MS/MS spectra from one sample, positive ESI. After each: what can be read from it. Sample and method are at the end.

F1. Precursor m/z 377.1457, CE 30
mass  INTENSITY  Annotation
53.0389  14  C4H5+
57.0338  33  C3H5O+
61.0285  12  C2H5O2+
69.0337  48  C4H5O+
70.0653  26
71.0494  20  C4H7O+
72.0807  20
73.0283  10  C3H5O2+
81.0339  20  C5H5O+
84.0813  20
86.0969  72
99.0441  28  C5H7O2+
120.0807  14
127.0503  13
146.0597  10
155.1179  13
159.0914  29
172.0867  21  C10H10N3+
183.1130  15
188.0708  59
200.0819  18  C11H10N3O+ (loss of C6H11NO5)
200.1398  78
205.0972  49
216.0768  21  C11H10N3O2+ (loss of C6H11NO4)
228.1345  39
243.0878  492  C12H11N4O2+ (loss of C5H10O4)
359.1340  36
377.1453  1000  C17H21N4O6+ (precursor)
Assignment: [M+H]+ of C17H20N4O6. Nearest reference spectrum Riboflavin, Cc1cc2nc3c(=O)[nH]c(=O)nc-3n(CC(O)C(O)C(O)CO)c2cc1C; the fit is partial, so an isomer is as likely. (Organoheterocyclic compounds > Pteridines and derivatives). Retention time: 6.6 min.

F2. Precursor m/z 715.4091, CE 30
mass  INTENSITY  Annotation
60.0557  24
70.0651  119  C4H8N+
72.0808  14  C4H10N+
84.0449  103  C4H6NO+
84.0812  14  C5H10N+
86.0969  106  C5H12N+
101.0711  205  C4H9N2O+
112.0867  29  C5H10N3+
114.0659  28  C4H8N3O+
115.0865  21  C5H11N2O+
116.0707  29  C5H10NO2+
129.1028  14  C6H13N2O+
156.1027  14  C8H14NO2+
157.1338  15  C8H17N2O+
158.0930  43  C6H12N3O2+
175.1188  107  C6H15N4O2+
197.1292  29  C10H17N2O2+
201.1236  317  C9H17N2O3+
201.1440  21
208.7577  36
214.1553  41  C10H20N3O2+
225.1254  23
229.1164  77
242.1504  45  C11H20N3O3+
246.1524  16
357.1774  43
600.3840  28  C26H50N9O7+ (loss of C4H5NO3)
715.4113  1000  C30H55N10O10+ (precursor)
Assignment: C30H55N10O10+; most likely C30H54N10O10 as [M+H]+. No structure assigned. Likely class: Polypeptides. Retention time: 6.5 min.

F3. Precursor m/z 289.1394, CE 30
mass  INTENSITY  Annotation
60.0447  23
70.0288  185  C3H4NO+
74.0237  16
86.0969  1000  C5H12N+
88.0397  189  C3H6NO2+
112.0393  12
116.0345  13
130.0501  72  C5H8NO3+ (loss of C7H13NO3)
132.1020  396  C6H14NO2+ (loss of C6H7NO4)
138.0917  13
155.1182  57  C8H15N2O+ (loss of C4H6O5)
158.0450  168  C6H8NO4+ (loss of C6H13NO2)
183.1129  41  C9H15N2O2+ (loss of C3H6O4)
184.0964  24
201.1236  212  C9H17N2O3+ (loss of C3H4O3)
225.1235  87  C11H17N2O3+ (loss of CH2O2 + H2O)
243.1342  91  C11H19N2O4+ (loss of CH2O2)
247.1290  122  C10H19N2O5+ (loss of C2H2O)
271.1292  69  C12H19N2O5+ (loss of H2O)
289.1400  101  C12H21N2O6+ (precursor)
Assignment: C12H21N2O6+; most likely C12H20N2O6 as [M+H]+. No structure assigned. Likely class: Carboxylic acids and derivatives. Retention time: 6.6 min.

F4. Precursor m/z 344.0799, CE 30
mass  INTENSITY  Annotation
60.0447  50  C2H6NO+
70.0651  215  C4H8N+
72.0807  112  C4H10N+
84.0450  125  C4H6NO+
84.0811  104  C5H10N+
86.0969  415  C5H12N+
88.0399  123  C3H6NO2+
89.0601  48  C4H9O2+
112.0391  77  C5H6NO2+
116.0707  779  C5H10NO2+
130.0500  507  C5H8NO3+
167.0163  55  C8H7O2S+ (loss of C6H11NO5)
179.0164  113  C9H7O2S+ (loss of C5H11NO5)
195.0113  210  C9H7O3S+ (loss of C5H11NO4)
197.0267  1000  C9H9O3S+ (loss of C5H9NO4)
201.1233  262
213.0217  206  C9H9O4S+ (loss of C5H9NO3)
221.0271  276  C11H9O3S+ (loss of C3H9NO4)
229.1185  97
238.0535  132  C11H12NO3S+ (loss of C3H6O4)
239.0365  119  C11H11O4S+ (loss of C3H7NO3)
266.0489  156  C12H12NO4S+ (loss of C2H6O3)
280.0628  55
284.0583  255  C12H14NO5S+ (loss of C2H4O2)
302.0695  64  C12H16NO6S+ (loss of C2H2O)
326.0693  299  C14H16NO6S+ (loss of H2O)
327.2016  51
344.0804  79  C14H18NO7S+ (precursor)
Assignment: C14H18NO7S+; most likely C14H17NO7S as [M+H]+. No structure assigned. Likely class: Carboxylic acids and derivatives. Retention time: 6.6 min.

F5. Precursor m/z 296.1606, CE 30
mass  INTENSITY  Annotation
56.0497  12  C3H6N+
60.0448  7  C2H6NO+
70.0653  22  C4H8N+
72.0807  53  C4H10N+
73.0831  8
84.0813  80  C5H10N+
85.0654  40  C5H9O+
86.0969  46  C5H12N+
102.0913  57  C5H12NO+ (loss of C9H10N2O3)
107.0493  64  C7H7O+ (loss of C7H15N3O3)
108.0072  10
110.0717  10  C5H8N3+ (loss of C9H14O4)
120.0812  30  C8H10N+ (loss of C6H12N2O4)
129.1025  20  C6H13N2O+ (loss of C8H9NO3)
130.0869  12  C6H12NO2+ (loss of C8H10N2O2)
148.0967  116  C6H14NO3+ (loss of C8H8N2O)
162.1025  94  C9H12N3+ (loss of C5H10O4)
173.1288  16  C8H17N2O2+ (loss of C6H5NO2)
177.0550  27  C10H9O3+ (loss of C4H13N3O)
250.1437  94
274.1851  8
278.1494  17  C14H20N3O3+ (loss of H2O)
296.1607  1000  C14H22N3O4+ (precursor)
Assignment: Ion formula probably C14H22N3O4+. Retention time: 6.6 min.

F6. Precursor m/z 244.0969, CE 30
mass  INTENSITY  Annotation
69.0701  15  C5H9+ (loss of C9H5NO3)
70.0650  34  C4H8N+ (loss of C10H6O3)
79.0545  18  C6H7+ (loss of C8H7NO3)
84.0813  49
86.0969  198
87.1004  17
96.0447  260  C5H6NO+ (loss of C9H8O2)
103.0544  185  C8H7+ (loss of C6H7NO3)
105.0696  11  C8H9+ (loss of C6H5NO3)
107.0493  106  C7H7O+ (loss of C7H7NO2)
129.1020  24
130.0863  20
131.0493  245  C9H7O+ (loss of C5H7NO2)
147.1127  45
149.0599  39  C9H9O2+ (loss of C5H5NO)
198.1123  16
199.1803  18
244.0969  1000  C14H14NO3+ (precursor)
Assignment: Ion formula probably C14H14NO3+. Retention time: 6.7 min.

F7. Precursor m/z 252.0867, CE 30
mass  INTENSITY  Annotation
104.1070  11
117.0336  16
145.0285  270  C9H5O2+ (loss of C3H9NO3)
149.0595  14
176.1077  11
177.0547  1000  C10H9O3+ (loss of C2H5NO2)
192.1378  12
216.1388  12
234.1489  124
Assignment: Composition C12H14NO5+; not identified further. Retention time: 6.6 min.

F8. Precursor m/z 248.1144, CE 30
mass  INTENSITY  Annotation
99.0523  17
169.0875  11
170.0709  12
187.0979  17
202.1079  28
212.0926  26
230.1033  1000  C11H12N5O+ (loss of H2O)
248.1137  322  C11H14N5O2+ (precursor)
Assignment: Ion formula probably C11H14N5O2+. Retention time: 6.7 min.

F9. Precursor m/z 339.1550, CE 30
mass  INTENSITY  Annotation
70.0652  16
72.0807  11
84.0813  89  C5H10N+
86.0968  15
129.1023  130  C6H13N2O+
130.0864  10
151.0390  1000  C8H7O3+ (loss of C8H16N2O3)
153.1024  15
171.1129  57  C8H15N2O2+ (loss of C8H8O4)
189.1234  204  C8H17N2O3+ (loss of C8H6O3)
234.1125  200  C13H16NO3+ (loss of C3H7NO3)
297.1453  25
321.1442  57  C16H21N2O5+ (loss of H2O)
339.1542  169  C16H23N2O6+ (precursor)
Assignment: C16H23N2O6+; most likely C16H22N2O6 as [M+H]+. No structure assigned. Likely class: Carboxylic acids and derivatives. Retention time: 6.7 min.
Structure candidates for C16H22N2O6 [M+H]+, most likely first: COc1cccc(C(=O)NCCCCC(NC(C)=O)C(=O)O)c1O (in silico), p=12%; COc1cc(C(=O)NCCCCC(NC(C)=O)C(=O)O)ccc1O (in silico), p=3%; none of these, p=85%

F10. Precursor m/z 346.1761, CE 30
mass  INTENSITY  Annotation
70.0652  27  C4H8N+
72.0809  16
84.0813  87  C5H10N+
86.0969  110  C5H12N+
96.0812  38  C6H10N+
98.0967  31  C6H12N+
110.0712  41  C5H8N3+
113.1073  59  C6H13N2+
128.0707  87  C6H10NO2+
130.0653  18
130.0863  19
137.1078  20  C8H13N2+
138.0914  25  C8H12NO+
142.0864  70  C7H12NO2+
155.1180  236  C8H15N2O+ (loss of C10H9NO3)
156.0771  46  C6H10N3O2+ (loss of C12H14O2)
159.1130  26  C7H15N2O2+ (loss of C11H9NO2)
183.1129  25  C9H15N2O2+ (loss of C9H9NO2)
184.0972  21  C9H14NO3+ (loss of C9H10N2O)
201.1235  498  C9H17N2O3+ (loss of C9H7NO)
211.1077  48  C10H15N2O3+ (loss of C8H9NO)
223.1231  39  C15H15N2+ (loss of C3H9NO4)
229.1185  71  C10H17N2O4+ (loss of C8H7N)
240.1489  15
241.1339  55  C15H17N2O+ (loss of C3H7NO3)
286.1547  49  C16H20N3O2+ (loss of C2H4O2)
328.1656  215  C18H22N3O3+ (loss of H2O)
346.1754  1000  C18H24N3O4+ (precursor)
Assignment: Ion formula probably C18H24N3O4+. Retention time: 6.6 min.
Structure candidates for C18H23N3O4 [M+H]+, most likely first: CC(=O)NC(CCCCNCC(=O)c1c[nH]c2ccccc12)C(=O)O (in silico), p=16%; none of these, p=84%

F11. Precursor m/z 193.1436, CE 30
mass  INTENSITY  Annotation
55.8947  13
57.0338  54  C3H5O+ (loss of C6H16O3)
59.0494  1000  C3H7O+ (loss of C6H14O3)
68.0951  13
107.9597  23
117.0911  39
133.1014  77
175.1126  18
Assignment: C9H21O4+; most likely C9H20O4 as [M+H]+. No structure assigned. Likely class: Organooxygen compounds. Retention time: 6.5 min.
Structure candidates for C9H20O4 [M+H]+, most likely first: 3-[3-(3-hydroxypropoxy)propoxy]propan-1-ol, OCCCOCCCOCCCO, p=8%; 2-[2-(2-hydroxypropoxy)propoxy]propan-1-ol, CC(O)COC(C)COC(C)CO, p=7%; none of these, p=85%

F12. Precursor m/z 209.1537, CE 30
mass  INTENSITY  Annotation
55.0546  520  C4H7+ (loss of C9H14O2)
83.0496  488  C5H7O+ (loss of C8H14O)
83.0860  462  C6H11+ (loss of C7H10O2)
91.0546  91  C7H7+ (loss of C6H14O2)
93.0700  90  C7H9+ (loss of C6H12O2)
95.0492  151  C6H7O+ (loss of C7H14O)
95.0858  103  C7H11+ (loss of C6H10O2)
97.0649  95  C6H9O+ (loss of C7H12O)
97.1015  129  C7H13+ (loss of C6H8O2)
107.0856  332  C8H11+ (loss of C5H10O2)
109.0648  180  C7H9O+ (loss of C6H12O)
109.1013  263  C8H13+ (loss of C5H8O2)
121.1012  472  C9H13+ (loss of C4H8O2)
123.1166  162  C9H15+ (loss of C4H6O2)
125.0961  131  C8H13O+ (loss of C5H8O)
131.0856  153  C10H11+ (loss of C3H10O2)
133.1013  263  C10H13+ (loss of C3H8O2)
145.1018  94  C11H13+ (loss of C2H8O2)
148.1122  110
149.0965  156  C10H13O+ (loss of C3H8O)
151.1118  819  C10H15O+ (loss of C3H6O)
163.1117  126  C11H15O+ (loss of C2H6O)
167.1433  1000  C11H19O+ (loss of C2H2O)
173.1327  109  C13H17+ (loss of 2 H2O)
185.9874  93
191.1077  94
191.1435  121  C13H19O+ (loss of H2O)
209.1539  862  C13H21O2+ (precursor)
Assignment: Composition C13H21O2+; not identified further. Retention time: 6.6 min.

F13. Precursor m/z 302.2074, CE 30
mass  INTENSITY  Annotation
55.0545  17
70.0652  14
72.0808  721  C4H10N+
86.0969  758  C5H12N+
104.0531  12
118.0862  50  C5H12NO2+ (loss of C9H16N2O2)
132.1018  114  C6H14NO2+ (loss of C8H14N2O2)
143.1181  1000  C7H15N2O+ (loss of C7H13NO3)
157.1337  738  C8H17N2O+ (loss of C6H11NO3)
171.1130  783  C8H15N2O2+ (loss of C6H13NO2)
185.1286  551  C9H17N2O2+ (loss of C5H11NO2)
203.1395  29
231.1706  97  C11H23N2O3+ (loss of C3H5NO)
284.1965  15
302.2095  47  C14H28N3O4+ (precursor)
Assignment: C14H28N3O4+; most likely C14H27N3O4 as [M+H]+. No structure assigned. Retention time: 6.7 min.
Structure candidates for C14H27N3O4 [M+H]+, most likely first: Ala-Val-Ile, CCC(C)C(NC(=O)C(NC(=O)C(C)N)C(C)C)C(=O)O, p=17%; Ala-Val-Leu, CC(C)CC(NC(=O)C(NC(=O)C(C)N)C(C)C)C(=O)O, p=12%; none of these, p=71%

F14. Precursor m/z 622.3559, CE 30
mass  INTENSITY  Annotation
70.0652  42  C4H8N+
84.0812  85  C5H10N+
86.0969  117  C5H12N+
120.0808  311  C8H10N+
129.1022  92  C6H13N2O+
130.0863  63  C6H12NO2+
131.0816  22  C5H11N2O2+
141.0656  49  C6H9N2O2+
147.1127  92  C6H15N2O2+
153.0662  29  C7H9N2O2+
159.0765  40  C6H11N2O3+
177.1025  88  C10H13N2O+
198.0875  161  C8H12N3O3+
205.0982  17  C11H13N2O2+
216.0986  25
233.1662  14
242.1857  14  C12H24N3O2+
260.1974  51  C12H26N3O3+
261.1242  21  C14H17N2O3+
264.1357  18
292.1283  28
317.1598  27  C15H25O7+
335.1715  55  C16H23N4O4+
363.1682  29
448.2566  24  C22H34N5O5+ (loss of C7H14N2O3)
464.2880  14  C23H38N5O5+ (loss of C6H10N2O3)
476.2476  28  C18H34N7O8+ (loss of C11H14)
622.3564  1000  C29H48N7O8+ (precursor)
Assignment: C29H48N7O8+; most likely C29H47N7O8 as [M+H]+. No structure assigned. Likely class: Polypeptides. Retention time: 6.6 min.
Structure candidates for C29H47N7O8 [M+H]+, most likely first: CC(C)CC(NC(=O)C(Cc1ccccc1)NC(=O)CNC(=O)C(CO)NC(=O)C(C)N)C(=O)NC(CCCCN)C(=O)O (in silico), p=11%; none of these, p=89%

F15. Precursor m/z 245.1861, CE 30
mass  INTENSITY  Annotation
69.0700  38
86.0969  1000  C5H12N+ (loss of C7H13NO3)
132.1021  23
199.1808  11
245.1861  163  C12H25N2O3+ (precursor)
Assignment: Composition C12H25N2O3+; not identified further. Likely class: Carboxylic acids and derivatives. May be an in-source fragment. Retention time: 6.6 min.

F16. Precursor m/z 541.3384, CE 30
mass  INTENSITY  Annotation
58.0655  10
70.0653  9
72.0807  12
84.0812  27  C5H10N+
86.0968  6
98.0967  26  C6H12N+
100.0757  9
107.0493  7
112.1120  109  C7H14N+
129.1386  84  C7H17N2+
151.0757  25  C9H11O2+
155.1181  26  C8H15N2O+
163.0754  8
191.0703  423  C11H11O3+
206.1179  20  C12H16NO2+
220.1339  8
247.1445  25  C14H19N2O2+
248.1282  100  C14H18NO3+
277.1914  18  C16H25N2O2+
303.1697  31  C17H23N2O3+
319.2008  29  C18H27N2O3+
351.2767  10
360.2279  25  C20H30N3O3+ (loss of C10H15NO2)
362.2432  36  C20H32N3O3+ (loss of C10H13NO2)
377.2548  55  C20H33N4O3+ (loss of C10H12O2)
393.2859  13
524.3116  10
541.3386  1000  C30H45N4O5+ (precursor)
Assignment: C30H45N4O5+; most likely C30H44N4O5 as [M+H]+. No structure assigned. Retention time: 6.7 min.

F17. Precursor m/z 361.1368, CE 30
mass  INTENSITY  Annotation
56.0498  11  C3H6N+
68.9122  9
70.0651  96  C4H8N+
72.0808  46  C4H10N+
84.0813  43  C5H10N+
86.0969  75  C5H12N+
110.0712  28
116.0706  24  C5H10NO2+
120.0809  29  C8H10N+
127.8296  10
129.1022  20  C6H13N2O+
136.0760  12  C8H10NO+
208.8035  12
214.1233  12  C14H16NO+ (loss of C2H6NNaO5)
220.0961  25  C12H14NO3+ (loss of C4H8NNaO3)
233.1412  13
273.1212  138  C13H18N2NaO3+ (loss of C3H4O3)
274.1053  24  C13H17NNaO4+ (loss of C3H5NO2)
302.1610  25
319.1263  15  C14H20N2NaO5+ (loss of C2H2O)
344.1744  21
361.1375  1000  C16H22N2NaO6+ (precursor)
Assignment: C16H22N2NaO6+; most likely C16H22N2O6 as [M+Na]+. No structure assigned. Likely class: Carboxylic acids and derivatives. Another ion of the same compound would help confirm this. Retention time: 6.7 min.

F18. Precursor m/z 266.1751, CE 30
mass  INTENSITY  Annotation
120.0809  6  C8H10N+ (loss of C7H14O3)
176.1435  14  C12H18N+ (loss of C3H6O3)
191.1182  6
204.1385  80  C13H18NO+ (loss of C2H6O2)
222.1493  21  C13H20NO2+ (loss of C2H4O)
266.1752  1000  C15H24NO3+ (precursor)
Assignment: Ion formula probably C15H24NO3+. Retention time: 6.6 min.

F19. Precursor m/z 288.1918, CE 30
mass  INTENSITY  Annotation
70.0289  26
70.0651  15
72.0808  303  C4H10N+
86.0969  347  C5H12N+
88.0397  26
129.1022  1000  C6H13N2O+ (loss of C7H13NO3)
132.1020  223  C6H14NO2+ (loss of C7H12N2O2)
157.0973  422  C7H13N2O2+ (loss of C6H13NO2)
158.0451  22
201.1237  23
243.1349  10
247.1290  13
Assignment: Composition C13H26N3O4+; not identified further. Likely class: Carboxylic acids and derivatives. Retention time: 6.7 min.

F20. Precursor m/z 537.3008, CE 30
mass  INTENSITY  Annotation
70.0652  27  C4H8N+
72.0809  31  C4H10N+
74.0602  8
84.0450  13  C4H6NO+
84.0812  16  C5H10N+
86.0967  31  C5H12N+
101.0713  17  C4H9N2O+
116.0707  11  C5H10NO2+
129.1025  13  C6H13N2O+
130.0869  7
145.0972  8
155.0817  9
173.0923  7
187.1444  20  C9H19N2O2+
222.1221  17  C9H17N3NaO2+
249.1320  12  C10H18N4NaO2+
250.1168  8
268.1270  66  C10H19N3NaO4+
321.1898  87  C14H26N4NaO3+
338.2100  8
348.2019  13
349.1844  22
367.1953  250  C15H28N4NaO5+ (loss of C8H14N2O2)
420.2578  115  C19H35N5NaO4+ (loss of C4H7NO3)
448.2535  7
465.2801  10
466.2645  171  C20H37N5NaO6+ (loss of C3H5NO)
537.3014  1000  C23H42N6NaO7+ (precursor)
Assignment: C23H42N6NaO7+; most likely C23H42N6O7 as [M+Na]+. No structure assigned. Retention time: 6.6 min.

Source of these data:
Mass spectrometer: Thermo Q Exactive Orbitrap
Run type: pooled QC
Run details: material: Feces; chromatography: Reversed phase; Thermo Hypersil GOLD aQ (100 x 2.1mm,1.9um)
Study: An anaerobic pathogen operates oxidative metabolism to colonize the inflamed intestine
